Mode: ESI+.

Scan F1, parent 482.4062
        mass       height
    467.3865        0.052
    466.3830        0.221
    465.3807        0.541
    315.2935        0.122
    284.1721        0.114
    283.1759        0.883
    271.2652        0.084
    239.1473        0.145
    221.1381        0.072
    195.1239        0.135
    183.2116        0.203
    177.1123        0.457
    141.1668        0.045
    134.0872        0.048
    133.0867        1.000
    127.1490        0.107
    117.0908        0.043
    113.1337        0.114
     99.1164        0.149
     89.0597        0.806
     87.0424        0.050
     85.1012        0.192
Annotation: Ion C25H56NO7+, likely [M+NH4]+ of C25H52O7; structure open. Confidence 0.98. tR 373 s.
Possible structures for C25H52O7 [M+NH4]+ (probability): CCCCCCCCCCCCCOCCOCCOCCOCCOCCOCCO 0.30; CC(C)CCCCCCCCCCOCCOCCOCCOCCOCCOCCO 0.12; something else 0.58
Fragment ions: 85.1012 C6H13+; 99.1164 C7H15+; 113.1337 C8H17+; 117.0908 C6H13O2+; 127.1490 C9H19+; 183.2116 C13H27+; 195.1239 C8H19O5+; 283.1759 C12H27O7+; 284.1721 C11H26NO7+; 465.3807 C25H53O7+ (NH3 lost)

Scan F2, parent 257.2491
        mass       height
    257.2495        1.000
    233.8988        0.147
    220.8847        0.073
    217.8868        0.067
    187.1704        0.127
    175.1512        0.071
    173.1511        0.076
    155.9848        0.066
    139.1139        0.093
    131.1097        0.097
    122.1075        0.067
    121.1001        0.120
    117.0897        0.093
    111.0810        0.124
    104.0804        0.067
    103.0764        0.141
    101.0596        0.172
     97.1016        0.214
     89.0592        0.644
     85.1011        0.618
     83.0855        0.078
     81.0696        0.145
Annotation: Composition C16H33O2+; not identified further. Class: Fatty Acyls. Confidence 1.00. tR 430 s.
Possible structures for C16H32O2 [M+H]+ (probability): Methyl pentadecanoate, CCCCCCCCCCCCCCC(=O)OC 0.10; Palmitic acid, CCCCCCCCCCCCCCCC(=O)O 0.07; Ethyl myristate, CCCCCCCCCCCCCC(=O)OCC 0.04; something else 0.79
Fragment ions: 81.0696 C6H9+; 83.0855 C6H11+; 85.1011 C6H13+; 97.1016 C7H13+; 101.0596 C5H9O2+; 103.0764 C5H11O2+; 111.0810 C7H11O+; 187.1704 C11H23O2+ (C5H10 lost); 257.2495 C16H33O2+ (precursor)

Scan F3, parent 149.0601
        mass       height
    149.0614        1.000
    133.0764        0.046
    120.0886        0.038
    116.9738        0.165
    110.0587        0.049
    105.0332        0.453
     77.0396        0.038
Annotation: Ion C9H9O2+, likely [M+H]+ of C9H8O2; structure open. Confidence 0.99. tR 437 s.
Possible structures for C9H8O2 [M+H]+ (probability): Cinnamic acid, O=C(O)C=Cc1ccccc1 0.31; Vinyl benzoate, C=COC(=O)c1ccccc1 0.09; something else 0.60
Fragment ions: 77.0396 C6H5+ (C3H4O2 lost); 105.0332 C7H5O+ (C2H4O lost); 149.0614 C9H9O2+ (precursor)

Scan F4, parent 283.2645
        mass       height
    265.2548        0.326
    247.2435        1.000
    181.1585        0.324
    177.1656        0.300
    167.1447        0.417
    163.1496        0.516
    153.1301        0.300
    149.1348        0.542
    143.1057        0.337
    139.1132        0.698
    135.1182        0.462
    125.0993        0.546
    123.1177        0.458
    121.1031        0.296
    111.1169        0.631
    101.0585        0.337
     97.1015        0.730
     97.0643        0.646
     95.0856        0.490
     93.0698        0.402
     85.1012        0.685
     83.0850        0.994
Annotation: Composition C18H35O2+; not identified further. Confidence 1.00. tR 440 s.
Fragment ions: 83.0850 C6H11+; 85.1012 C6H13+; 93.0698 C7H9+; 95.0856 C7H11+; 97.0643 C6H9O+; 97.1015 C7H13+; 111.1169 C8H15+; 123.1177 C9H15+; 135.1182 C10H15+; 181.1585 C12H21O+; 247.2435 C18H31+ (2 H2O lost); 265.2548 C18H33O+ (H2O lost)

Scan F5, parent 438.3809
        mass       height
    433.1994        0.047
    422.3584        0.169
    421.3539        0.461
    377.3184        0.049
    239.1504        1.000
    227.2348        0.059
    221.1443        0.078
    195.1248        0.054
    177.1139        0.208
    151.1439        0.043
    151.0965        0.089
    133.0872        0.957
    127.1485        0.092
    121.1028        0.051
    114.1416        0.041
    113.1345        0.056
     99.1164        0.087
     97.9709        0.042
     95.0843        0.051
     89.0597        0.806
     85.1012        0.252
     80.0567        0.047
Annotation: Ion C23H52NO6+, likely [M+NH4]+ of C23H48O6; structure open. Confidence 0.96. tR 380 s.
Possible structures for C23H48O6 [M+NH4]+ (probability): 2-[2-[2-[2-(2-tridecoxyethoxy)ethoxy]ethoxy]ethoxy]ethanol, CCCCCCCCCCCCCOCCOCCOCCOCCOCCO 0.30; something else 0.70
Fragment ions: 85.1012 C6H13+; 99.1164 C7H15+; 127.1485 C9H19+; 151.0965 C6H15O4+; 239.1504 C10H23O6+; 421.3539 C23H49O6+ (NH3 lost)

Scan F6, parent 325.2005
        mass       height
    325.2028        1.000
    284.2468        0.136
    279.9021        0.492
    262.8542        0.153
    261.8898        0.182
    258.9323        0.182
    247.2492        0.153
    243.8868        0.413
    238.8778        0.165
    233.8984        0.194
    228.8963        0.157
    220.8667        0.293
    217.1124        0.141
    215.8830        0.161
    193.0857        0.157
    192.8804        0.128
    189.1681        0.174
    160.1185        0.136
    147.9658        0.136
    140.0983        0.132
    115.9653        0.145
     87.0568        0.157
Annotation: No confident match or formula. tR 453 s.

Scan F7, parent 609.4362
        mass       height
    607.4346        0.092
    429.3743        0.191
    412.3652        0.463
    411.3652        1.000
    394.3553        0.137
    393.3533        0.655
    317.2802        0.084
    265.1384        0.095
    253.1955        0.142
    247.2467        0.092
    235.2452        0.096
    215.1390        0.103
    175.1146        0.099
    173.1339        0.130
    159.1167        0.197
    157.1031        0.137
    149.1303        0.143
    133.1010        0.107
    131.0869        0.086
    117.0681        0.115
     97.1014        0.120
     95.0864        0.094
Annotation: Composition C35H61O8+; not identified further. Class: Steroids and steroid derivatives. Confidence 0.92. tR 414 s.
Fragment ions: 95.0864 C7H11+; 97.1014 C7H13+; 131.0869 C10H11+; 133.1010 C10H13+; 159.1167 C12H15+; 173.1339 C13H17+; 253.1955 C19H25+; 411.3652 C29H47O+; 429.3743 C29H49O2+

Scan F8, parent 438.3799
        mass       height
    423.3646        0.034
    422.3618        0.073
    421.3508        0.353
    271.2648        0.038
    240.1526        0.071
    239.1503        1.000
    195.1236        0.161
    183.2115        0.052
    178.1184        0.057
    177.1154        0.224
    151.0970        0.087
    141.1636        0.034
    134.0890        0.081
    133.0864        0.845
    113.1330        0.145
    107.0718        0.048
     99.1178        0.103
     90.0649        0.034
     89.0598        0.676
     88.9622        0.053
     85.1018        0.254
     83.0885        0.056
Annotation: Ion C23H52NO6+, likely [M+NH4]+ of C23H48O6; structure open. Confidence 0.98. tR 381 s.
Possible structures for C23H48O6 [M+NH4]+ (probability): 2-[2-[2-[2-(2-tridecoxyethoxy)ethoxy]ethoxy]ethoxy]ethanol, CCCCCCCCCCCCCOCCOCCOCCOCCOCCO 0.30; something else 0.70
Fragment ions: 85.1018 C6H13+; 99.1178 C7H15+; 113.1330 C8H17+; 151.0970 C6H15O4+; 183.2115 C13H27+; 195.1236 C8H19O5+; 239.1503 C10H23O6+

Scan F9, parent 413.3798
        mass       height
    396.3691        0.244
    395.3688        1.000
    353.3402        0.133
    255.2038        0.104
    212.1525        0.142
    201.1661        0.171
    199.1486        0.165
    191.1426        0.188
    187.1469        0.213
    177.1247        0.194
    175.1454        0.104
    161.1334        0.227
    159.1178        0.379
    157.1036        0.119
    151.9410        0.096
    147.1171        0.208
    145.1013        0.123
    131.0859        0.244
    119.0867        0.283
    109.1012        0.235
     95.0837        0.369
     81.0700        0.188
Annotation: Composition C29H49O+; not identified further. Class: Steroids and steroid derivatives. Confidence 1.00. tR 487 s.
Fragment ions: 81.0700 C6H9+; 109.1012 C8H13+; 119.0867 C9H11+; 131.0859 C10H11+; 145.1013 C11H13+; 147.1171 C11H15+; 159.1178 C12H15+; 161.1334 C12H17+; 191.1426 C13H19O+; 199.1486 C15H19+; 395.3688 C29H47+ (H2O lost)

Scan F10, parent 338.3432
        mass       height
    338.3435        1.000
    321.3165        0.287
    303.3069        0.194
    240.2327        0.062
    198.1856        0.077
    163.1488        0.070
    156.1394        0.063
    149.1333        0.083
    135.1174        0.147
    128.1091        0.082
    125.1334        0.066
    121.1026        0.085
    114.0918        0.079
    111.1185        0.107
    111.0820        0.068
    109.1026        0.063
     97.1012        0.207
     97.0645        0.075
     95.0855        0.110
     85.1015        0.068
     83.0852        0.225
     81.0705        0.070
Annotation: Ion C22H44NO+, likely [M+H]+ of C22H43NO; structure open. Confidence 0.97. tR 487 s.
Fragment ions: 81.0705 C6H9+; 83.0852 C6H11+; 85.1015 C6H13+; 95.0855 C7H11+; 97.0645 C6H9O+; 97.1012 C7H13+; 114.0918 C6H12NO+; 125.1334 C9H17+; 135.1174 C10H15+; 149.1333 C11H17+; 156.1394 C9H18NO+; 163.1488 C12H19+; 198.1856 C12H24NO+; 240.2327 C15H30NO+ (C7H14 lost); 303.3069 C22H39+ (H2O + NH3 lost); 321.3165 C22H41O+ (NH3 lost); 338.3435 C22H44NO+ (precursor)

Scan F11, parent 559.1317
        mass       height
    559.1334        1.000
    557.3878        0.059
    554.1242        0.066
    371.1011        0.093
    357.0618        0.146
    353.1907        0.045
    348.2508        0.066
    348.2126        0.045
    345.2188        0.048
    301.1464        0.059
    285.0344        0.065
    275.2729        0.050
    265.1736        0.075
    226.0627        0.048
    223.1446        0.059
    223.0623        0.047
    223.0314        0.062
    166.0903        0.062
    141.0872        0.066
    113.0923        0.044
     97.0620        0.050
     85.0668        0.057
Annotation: No annotation. tR 436 s.

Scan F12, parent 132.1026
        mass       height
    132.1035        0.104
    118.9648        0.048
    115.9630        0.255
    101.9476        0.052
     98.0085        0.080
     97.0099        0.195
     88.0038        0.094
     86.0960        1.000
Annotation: Ion C6H14NO2+, likely [M+H]+ of C6H13NO2; structure open. Confidence 0.98. tR 443 s.
Possible structures for C6H13NO2 [M+H]+ (probability): Leucine, CC(C)CC(N)C(=O)O 0.13; Isoleucine, CCC(C)C(N)C(=O)O 0.06; Norleucine, CCCCC(N)C(=O)O 0.04; something else 0.77
Fragment ions: 86.0960 C5H12N+ (CH2O2 lost); 132.1035 C6H14NO2+ (precursor)

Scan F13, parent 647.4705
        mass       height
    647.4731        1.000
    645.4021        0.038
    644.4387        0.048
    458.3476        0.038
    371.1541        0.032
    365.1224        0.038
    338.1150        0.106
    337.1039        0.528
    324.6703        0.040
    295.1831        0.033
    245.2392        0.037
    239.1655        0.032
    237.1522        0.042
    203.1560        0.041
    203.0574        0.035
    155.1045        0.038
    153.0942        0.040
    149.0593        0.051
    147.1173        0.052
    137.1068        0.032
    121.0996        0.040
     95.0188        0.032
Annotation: No confident match or formula. tR 396 s.

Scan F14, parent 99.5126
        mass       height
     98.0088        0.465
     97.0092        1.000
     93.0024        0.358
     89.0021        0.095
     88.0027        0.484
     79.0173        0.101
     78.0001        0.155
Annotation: Not annotated. tR 391 s.

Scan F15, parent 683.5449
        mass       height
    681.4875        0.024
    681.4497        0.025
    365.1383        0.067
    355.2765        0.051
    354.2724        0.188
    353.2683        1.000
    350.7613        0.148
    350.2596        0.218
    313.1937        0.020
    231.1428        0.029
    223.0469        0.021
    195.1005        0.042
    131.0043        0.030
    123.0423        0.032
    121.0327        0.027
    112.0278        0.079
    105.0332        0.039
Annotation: Composition C38H76NaO8+; not identified further. Confidence 0.99. tR 394 s.
Fragment ions: 195.1005 C9H16NaO3+

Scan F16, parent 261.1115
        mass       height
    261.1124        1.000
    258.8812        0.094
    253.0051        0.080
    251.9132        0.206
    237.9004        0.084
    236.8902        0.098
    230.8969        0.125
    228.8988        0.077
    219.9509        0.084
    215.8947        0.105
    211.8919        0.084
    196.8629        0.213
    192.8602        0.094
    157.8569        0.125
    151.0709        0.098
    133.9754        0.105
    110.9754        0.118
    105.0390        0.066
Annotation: Unknown. tR 455 s.

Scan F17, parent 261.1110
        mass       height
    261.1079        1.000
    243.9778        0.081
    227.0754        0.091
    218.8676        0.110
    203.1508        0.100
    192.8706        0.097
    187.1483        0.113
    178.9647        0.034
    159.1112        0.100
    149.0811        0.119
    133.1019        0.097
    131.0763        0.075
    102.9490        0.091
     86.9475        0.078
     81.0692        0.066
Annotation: No annotation. tR 390 s.

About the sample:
Organism: Homo sapiens
Acquired on: maXis
Preparation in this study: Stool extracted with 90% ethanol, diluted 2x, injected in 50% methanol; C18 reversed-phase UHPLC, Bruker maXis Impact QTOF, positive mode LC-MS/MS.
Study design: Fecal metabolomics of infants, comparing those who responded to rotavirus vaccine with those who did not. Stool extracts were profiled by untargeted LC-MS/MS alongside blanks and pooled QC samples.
Clinical group: rotavirus vaccine non-responder
Extract: 90% ethanol
Material: stool
Treatment: antibiotic use: <6 months
Cesarean delivery: No
Dataset: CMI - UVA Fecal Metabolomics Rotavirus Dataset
